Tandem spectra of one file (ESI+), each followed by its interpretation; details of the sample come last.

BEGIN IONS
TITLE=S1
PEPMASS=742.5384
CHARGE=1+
184.073 100 C5H15NO4P+
86.096 3
END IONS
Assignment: Ion C41H77NO8P+, likely [M+H]+ of C41H76NO8P; structure open. Estimated probability 0.98. RT = 8.9 min Collision energy 30.

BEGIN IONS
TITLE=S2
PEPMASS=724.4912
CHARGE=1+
583.471 100 C38H63O4+ loss of C2H8NO4P
313.276 36 C22H35N+•
299.257 29 C18H35O3+
95.085 25 C7H11+
184.073 23 C5H15NO4P+
269.794 19
406.058 18
END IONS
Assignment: The ion is C40H71NO8P+. Class: Glycerophospholipids. Estimated probability 0.98. RT = 9.0 min Collision energy 30.

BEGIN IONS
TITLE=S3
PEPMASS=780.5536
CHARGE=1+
184.073 100 C5H15NO4P+
86.096 3
END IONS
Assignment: Ion C44H79NO8P+, likely [M+H]+ of C44H78NO8P; structure open. Estimated probability 1.00. RT = 8.9 min Collision energy 30.

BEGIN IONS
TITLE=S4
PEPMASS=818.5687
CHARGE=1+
184.073 100 C5H15NO4P+
86.096 4
124.999 2
END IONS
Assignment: Ion C47H81NO8P+, likely [M+H]+ of C47H80NO8P; structure open. Estimated probability 0.94. RT = 8.8 min Collision energy 30.

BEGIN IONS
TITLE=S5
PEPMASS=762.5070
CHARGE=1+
621.486 100 C41H65O4+ loss of C2H8NO4P
337.273 79 C21H37O3+
184.074 27 C5H15NO4P+
81.070 25 C6H9+
95.085 24 C7H11+
91.055 21 C7H7+
109.101 19 C8H13+
121.101 16 C9H13+
END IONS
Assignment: The ion is C43H73NO8P+. Estimated probability 0.99. RT = 9.0 min Collision energy 30.

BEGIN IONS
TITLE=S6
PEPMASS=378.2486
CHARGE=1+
97.065 100 C6H9O+
99.044 97 C5H7O2+
57.033 70 C3H5O+
190.243 53
308.277 50
END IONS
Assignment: The ion is C18H36NO7+. Estimated probability 0.92. RT = 9.0 min Collision energy 30.

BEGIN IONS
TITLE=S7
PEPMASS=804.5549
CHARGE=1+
184.073 100 C5H15NO4P+
86.096 4
125.000 3
621.482 2
END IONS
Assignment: Lipid: PC 38:7 (C46H78NO8P, [M+H]+). RT = 9.0 min Collision energy 30.

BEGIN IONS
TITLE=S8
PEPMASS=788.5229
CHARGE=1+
184.073 100 C5H15NO4P+
647.502 34 C43H67O4+ loss of C2H8NO4P
363.288 14 C23H39O3+
730.543 9
93.070 6 C7H9+
121.102 6 C9H13+
119.085 6 C9H11+
95.085 5 C7H11+
131.086 5 C10H11+
135.117 4 C10H15+
END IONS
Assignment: The ion is C45H75NO8P+. Class: Glycerophospholipids. Estimated probability 1.00. RT = 9.0 min Collision energy 30.

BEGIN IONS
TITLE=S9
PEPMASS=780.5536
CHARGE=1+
184.073 100 C5H15NO4P+
86.096 4
END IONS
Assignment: Ion C44H79NO8P+, likely [M+H]+ of C44H78NO8P; structure open. Estimated probability 1.00. RT = 9.0 min Collision energy 30.

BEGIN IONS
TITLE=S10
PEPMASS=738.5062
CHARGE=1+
597.487 100 C39H65O4+ loss of C2H8NO4P
598.491 20
184.073 17 C5H15NO4P+
91.054 12 C7H7+
302.903 11
465.137 11
END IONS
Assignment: The ion is C41H73NO8P+. Estimated probability 1.00. RT = 9.0 min Collision energy 30.

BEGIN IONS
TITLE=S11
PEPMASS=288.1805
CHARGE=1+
106.086 100 C4H12NO2+ loss of C10H14O3
88.076 62 C4H10NO+
99.044 22 C5H7O2+ loss of C9H19NO3
END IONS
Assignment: The ion is C14H26NO5+. Estimated probability 0.97. RT = 9.0 min Collision energy 30.

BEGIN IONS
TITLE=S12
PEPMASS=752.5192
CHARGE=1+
146.982 100 C2H5NaO4P+
569.454 73
693.446 31 C37H67NaO8P+ loss of C3H9N
547.475 28 C38H61NO+•
86.096 26 C5H12N+
184.074 15
752.522 14 precursor
123.117 6 C9H15+
465.240 5
95.086 5 C7H11+
END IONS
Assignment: Ion C40H76NNaO8P+, likely [M+Na]+ of C40H76NO8P; structure open. Estimated probability 0.97. RT = 8.9 min Collision energy 30.

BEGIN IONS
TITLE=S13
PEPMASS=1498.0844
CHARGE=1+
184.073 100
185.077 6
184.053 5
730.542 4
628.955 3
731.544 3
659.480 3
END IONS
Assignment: Not annotated. RT = 9.0 min Collision energy 30.

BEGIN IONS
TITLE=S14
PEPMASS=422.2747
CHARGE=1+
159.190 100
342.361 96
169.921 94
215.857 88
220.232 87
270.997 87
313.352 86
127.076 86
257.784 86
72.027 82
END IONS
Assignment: No annotation. RT = 9.0 min Collision energy 30.

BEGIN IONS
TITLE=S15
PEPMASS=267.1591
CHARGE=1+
123.080 100 C8H11O+ loss of C7H12O3
109.101 91 C8H13+ loss of C7H10O4
258.732 82
72.023 70
END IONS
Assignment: The ion is C15H23O4+. Estimated probability 0.96. RT = 9.0 min Collision energy 30.

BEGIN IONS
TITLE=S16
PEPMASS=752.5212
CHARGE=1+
146.981 100 C2H5NaO4P+
569.454 84
693.452 43
547.470 37
752.513 27 precursor
184.074 26
86.097 22 C5H12N+
113.951 16
END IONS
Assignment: Ion C40H76NNaO8P+, likely [M+Na]+ of C40H76NO8P; structure open. Estimated probability 0.97. RT = 8.8 min Collision energy 30.

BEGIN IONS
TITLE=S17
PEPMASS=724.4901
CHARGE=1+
583.472 100 C38H63O4+ loss of C2H8NO4P
299.257 59 C18H35O3+
95.086 20 C7H11+
201.163 12 C15H21+
184.073 11 C5H15NO4P+
119.085 10 C9H11+
133.101 10 C10H13+
206.122 9
END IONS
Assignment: The ion is C40H71NO8P+. Estimated probability 1.00. RT = 8.9 min Collision energy 30.

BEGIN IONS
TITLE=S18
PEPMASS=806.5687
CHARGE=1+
184.073 100 C5H15NO4P+
86.096 3
END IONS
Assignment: Lipid PC 38:6 (C46H80NO8P, [M+H]+); chains and positions are not fixed. Estimated probability 0.96. RT = 8.9 min Collision energy 30.

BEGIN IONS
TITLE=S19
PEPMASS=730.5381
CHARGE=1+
184.073 100 C5H15NO4P+
86.096 3
END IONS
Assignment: The ion is C40H77NO8P+. Class: Glycerophospholipids. Estimated probability 1.00. RT = 8.9 min Collision energy 30.

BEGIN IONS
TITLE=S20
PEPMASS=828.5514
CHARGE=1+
645.485 100
146.982 74 C2H5NaO4P+
184.073 34
769.476 26 C43H71NaO8P+ loss of C3H9N
828.549 18 precursor
623.501 14
646.489 6
121.101 3
93.070 3
491.254 3
END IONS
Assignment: Ion C46H80NNaO8P+, likely [M+Na]+ of C46H80NO8P; structure open. Class: Glycerophospholipids. Estimated probability 0.97. RT = 9.0 min Collision energy 30.

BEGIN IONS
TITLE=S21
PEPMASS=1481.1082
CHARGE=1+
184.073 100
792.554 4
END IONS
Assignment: Not annotated. RT = 8.9 min Collision energy 30.

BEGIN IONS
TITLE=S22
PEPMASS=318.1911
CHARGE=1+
99.044 100 C5H7O2+
97.065 79 C6H9O+
115.075 56 C6H11O2+
101.059 43 C5H9O2+
END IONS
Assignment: The ion is C15H28NO6+. Estimated probability 0.96. RT = 8.8 min Collision energy 30.

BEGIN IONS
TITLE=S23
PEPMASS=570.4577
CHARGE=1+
89.060 100 C4H9O2+
133.086 69 C6H13O3+
193.158 27 C13H21O+
114.967 24
371.229 24
133.947 23
END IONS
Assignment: Ion C29H64NO9+, likely [M+NH4]+ of C29H60O9; structure open. Estimated probability 0.91. RT = 8.8 min Collision energy 30.
Possible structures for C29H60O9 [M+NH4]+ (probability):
CCCCCCCCCCCC(C)OCCOCCOCCOCCOCCOCCOCCOCCO (0.26)
CCCCCCCCCCCCCOCCOCCOCCOCCOCCOCCOCCOCCO (0.14)
CCCCCCCCCCC(CC)OCCOCCOCCOCCOCCOCCOCCOCCO (in silico) (0.04)
CCCCCCC(CCCCCC)OCCOCCOCCOCCOCCOCCOCCOCCO (in silico) (0.03)
something else (0.53)

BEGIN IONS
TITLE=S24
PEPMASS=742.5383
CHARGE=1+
184.073 100 C5H15NO4P+
86.096 3
END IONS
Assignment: Ion C41H77NO8P+, likely [M+H]+ of C41H76NO8P; structure open. Estimated probability 0.98. RT = 9.0 min Collision energy 30.

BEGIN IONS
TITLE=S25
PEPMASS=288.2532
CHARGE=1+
106.086 100 C4H12NO2+ loss of C12H22O
88.076 35 C4H10NO+
227.202 17
103.948 16
273.845 16
147.166 14
END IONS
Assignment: Lauryl diethanolamide, CCCCCCCCCCCC(=O)N(CCO)CCO or a close isomer (C16H33NO3, [M+H]+). Estimated probability 0.96. RT = 9.0 min Collision energy 30.
Possible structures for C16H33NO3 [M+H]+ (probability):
Lauryl diethanolamide, CCCCCCCCCCCC(=O)N(CCO)CCO (0.15)
something else (0.85)

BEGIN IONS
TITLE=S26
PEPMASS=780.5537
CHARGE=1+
184.073 100 C5H15NO4P+
86.096 3
END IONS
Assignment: Ion C44H79NO8P+, likely [M+H]+ of C44H78NO8P; structure open. Estimated probability 1.00. RT = 8.8 min Collision energy 30.

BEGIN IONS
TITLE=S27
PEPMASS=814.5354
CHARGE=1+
631.470 100
146.982 56 C2H5NaO4P+
755.461 28 C42H69NaO8P+ loss of C3H9N
184.073 22
86.096 20 C5H12N+
814.536 17 precursor
609.490 10
632.474 8
325.275 7
487.223 3
END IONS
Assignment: Ion C45H78NNaO8P+, likely [M+Na]+ of C45H78NO8P; structure open. Estimated probability 0.99. RT = 9.0 min Collision energy 30.

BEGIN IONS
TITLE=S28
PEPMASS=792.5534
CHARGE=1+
184.073 100 C5H15NO4P+
86.096 3
END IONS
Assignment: Ion formula probably C45H79NO8P+. RT = 9.0 min Collision energy 30.

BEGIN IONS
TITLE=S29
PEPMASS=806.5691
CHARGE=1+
184.073 100 C5H15NO4P+
86.096 3
END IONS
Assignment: Lipid PC 38:6 (C46H80NO8P, [M+H]+); chains and positions are not fixed. Estimated probability 0.96. RT = 9.0 min Collision energy 30.

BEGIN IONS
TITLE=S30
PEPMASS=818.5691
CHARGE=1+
184.073 100 C5H15NO4P+
86.096 4
END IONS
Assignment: Ion C47H81NO8P+, likely [M+H]+ of C47H80NO8P; structure open. Class: Glycerophospholipids. Estimated probability 0.94. RT = 9.0 min Collision energy 30.

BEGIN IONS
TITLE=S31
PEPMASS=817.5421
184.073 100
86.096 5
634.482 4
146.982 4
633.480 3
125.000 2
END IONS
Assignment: No confident match or formula. RT = 8.9 min Collision energy 30.

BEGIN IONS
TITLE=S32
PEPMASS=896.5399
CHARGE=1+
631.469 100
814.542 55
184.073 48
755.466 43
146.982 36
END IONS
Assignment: No confident match or formula. RT = 8.9 min Collision energy 30.

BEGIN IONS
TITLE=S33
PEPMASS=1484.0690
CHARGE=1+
184.073 100 C5H15NO4P+
692.520 5
184.053 5
792.555 5
185.076 3
198.089 2
769.164 2
1037.460 2
706.556 2
1424.622 2
END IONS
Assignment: Ion formula probably C82H153N2O16P2+. RT = 8.9 min Collision energy 30.

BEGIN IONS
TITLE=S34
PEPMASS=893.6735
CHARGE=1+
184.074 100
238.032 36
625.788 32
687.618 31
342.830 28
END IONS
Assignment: Not annotated. RT = 8.9 min Collision energy 30.

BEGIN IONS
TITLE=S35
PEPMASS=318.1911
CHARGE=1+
99.044 100 C5H7O2+
97.065 80 C6H9O+
113.060 79 C6H9O2+
95.950 60
END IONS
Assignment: The ion is C15H28NO6+. Estimated probability 0.95. RT = 8.9 min Collision energy 30.

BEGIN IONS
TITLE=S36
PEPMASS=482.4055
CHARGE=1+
133.086 100
89.059 97
283.175 75 C12H27O7+ loss of C13H29N
83.113 43
87.093 40
314.148 39
END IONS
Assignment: Ion C25H56NO7+, likely [M+NH4]+ of C25H52O7; structure open. Estimated probability 0.95. RT = 8.8 min Collision energy 30.
Possible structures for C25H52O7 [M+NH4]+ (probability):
CCCCCCCCCCCCCOCCOCCOCCOCCOCCOCCO (0.30)
CCCCCCCCCCCC(C)OCCOCCOCCOCCOCCOCCO (in silico) (0.04)
CC(C)CCCCCCCCCCOCCOCCOCCOCCOCCOCCO (0.03)
something else (0.63)

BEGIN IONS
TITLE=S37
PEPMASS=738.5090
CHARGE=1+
597.487 100 C39H65O4+ loss of C2H8NO4P
603.404 13 C35H58NO5P+•
377.171 13 C17H30O7P+
287.851 12
295.175 12
273.997 11
END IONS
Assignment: [M+H]+ of PE 36:5, C41H72NO8P (rule-based lipid annotation). RT = 8.8 min Collision energy 30.

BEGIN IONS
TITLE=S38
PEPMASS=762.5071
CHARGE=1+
621.490 100
337.274 51 C21H37O3+
95.085 18 C7H11+
81.070 18 C6H9+
109.101 16 C8H13+
119.086 16 C9H11+
133.101 15 C10H13+
131.086 14 C10H11+
91.054 12 C7H7+
93.070 12 C7H9+
END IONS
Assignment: Lipid: PE 38:7 (C43H72NO8P, [M+H]+). RT = 8.9 min Collision energy 30.

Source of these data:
Species: Caenorhabditis elegans
Mass spectrometer: Thermo Orbitrap ID-X Tribrid
Genotype: osm-8(dr170) ptr-23(dr180) double mutant
Method: positive mode lipidomics, C18
Time: day 1 adult
Medium: NGM plates with OP50, 51 mM NaCl
Material: whole worms (day 1 adults)
Sample: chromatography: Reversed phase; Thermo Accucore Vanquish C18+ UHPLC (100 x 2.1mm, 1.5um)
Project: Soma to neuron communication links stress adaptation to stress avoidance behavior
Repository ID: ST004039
